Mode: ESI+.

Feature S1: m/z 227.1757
79.0544 1.8 = C6H7+
96.0808 20.8 = C6H10N+
100.1121 4.2 = C6H14N+
113.1073 3.8 = C6H13N2+
114.0914 15.1 = C6H12NO+
115.0754 0.9
157.0610 0.9
163.0866 0.9
209.1650 22.6 = C12H21N2O+
227.1757 100.0 = C12H23N2O2+ (precursor)
The ion is C12H23N2O2+. Elutes at 143 s.

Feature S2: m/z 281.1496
82.9451 1.6
96.0809 1.8 = C6H10N+
124.0756 13.0 = C7H10NO+
176.1071 1.9 = C11H14NO+
220.1338 1.7 = C13H18NO2+
235.1438 3.8 = C13H19N2O2+
245.1310 5.7
263.1398 21.2 = C14H19N2O3+
264.1240 4.4 = C14H18NO4+
281.1500 100.0 = C14H21N2O4+ (precursor)
The ion is C14H21N2O4+. Elutes at 144 s.

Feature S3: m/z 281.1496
124.0759 10.0 = C7H10NO+
176.1073 3.4 = C11H14NO+
208.1331 1.9 = C12H18NO2+
218.1177 1.9 = C13H16NO2+
220.1334 4.2 = C13H18NO2+
245.1295 9.7 = C14H17N2O2+
246.1131 5.2 = C14H16NO3+
263.1393 28.3 = C14H19N2O3+
264.1241 5.5 = C14H18NO4+
281.1497 100.0 = C14H21N2O4+ (precursor)
The ion is C14H21N2O4+. Elutes at 149 s.

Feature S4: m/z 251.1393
124.0758 2.1 = C7H10NO+
136.0758 4.3 = C8H10NO+
164.1064 2.9 = C10H14NO+
178.1227 1.9 = C11H16NO+
205.1344 3.5 = C12H17N2O+
206.1174 6.9 = C12H16NO2+
232.9287 1.9
233.1294 17.1 = C13H17N2O2+
234.1122 8.3 = C13H16NO3+
251.1398 100.0 = C13H19N2O3+ (precursor)
The ion is C13H19N2O3+. Elutes at 151 s.

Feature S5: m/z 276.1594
123.0811 0.6 = C8H11O+
172.1124 0.6 = C12H14N+
216.1390 0.7 = C14H18NO+
217.0956 0.8
230.1542 1.0 = C15H20NO+
231.1141 0.9
258.1245 0.6 = C16H18O3+•
258.1482 4.8 = C16H20NO2+
259.1074 1.2
276.1602 100.0 = C16H22NO3+ (precursor)
Ion C16H22NO3+, likely [M+H]+ of C16H21NO3; structure open. Elutes at 153 s.
Structure candidates for C16H21NO3 [M+H]+, most likely first: 0.13 Annotine, CC12CC34C5CCCN3CC=CC4(O)C1CC5OC2=O; 0.08 O=C1CC2=C(CCCN3CCC4=CCC(O)CC423)CO1; 0.05 Annotinine, CC1CC23C4CCCN2CC2OC2C13C1CC4OC1=O; 0.04 CC1CC(=O)C23CCCN4CCCC42C(=O)C(O)=C3C1; 0.70 not listed

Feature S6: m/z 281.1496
124.0757 16.5 = C7H10NO+
168.1019 3.6 = C9H14NO2+
176.1070 4.6 = C11H14NO+
224.1286 4.2 = C12H18NO3+
236.1282 4.6 = C13H18NO3+
245.1307 5.7
246.1135 4.3 = C14H16NO3+
263.1393 22.5 = C14H19N2O3+
264.1215 5.6
281.1501 100.0 = C14H21N2O4+ (precursor)
The ion is C14H21N2O4+. Elutes at 161 s.

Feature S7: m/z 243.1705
98.0963 4.8 = C6H12N+
100.1121 42.9 = C6H14N+
114.0914 17.4 = C6H12NO+
117.1385 5.6 = C6H17N2+
127.1230 35.6 = C7H15N2+
143.1184 6.8 = C7H15N2O+
197.1646 14.2 = C11H21N2O+
199.1805 7.7 = C11H23N2O+
225.1601 46.9 = C12H21N2O2+
243.1705 100.0 = C12H23N2O3+ (precursor)
Ion C12H23N2O3+, likely [M+H]+ of C12H22N2O3; structure open. Elutes at 161 s.

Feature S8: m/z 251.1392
122.0601 10.1 = C7H8NO+
138.0550 6.1 = C7H8NO2+
139.0865 3.4 = C7H11N2O+
140.0706 34.7 = C7H10NO2+
188.1069 3.1 = C12H14NO+
192.1017 3.8 = C11H14NO2+
206.1173 3.3 = C12H16NO2+
233.1290 15.3 = C13H17N2O2+
234.1125 13.5 = C13H16NO3+
251.1387 100.0 = C13H19N2O3+ (precursor)
Ion C13H19N2O3+, likely [M+H]+ of C13H18N2O3; structure open. Elutes at 164 s.

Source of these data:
Source given for the study: environmental samples
Acquired on: Q Exactive
Study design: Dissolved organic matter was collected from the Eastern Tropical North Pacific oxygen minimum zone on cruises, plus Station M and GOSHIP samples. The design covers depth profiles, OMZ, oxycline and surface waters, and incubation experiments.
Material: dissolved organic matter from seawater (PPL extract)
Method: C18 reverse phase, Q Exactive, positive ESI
Extract: solid phase extraction (PPL), methanol
Data set: Lab ETNP 2017 and 2018
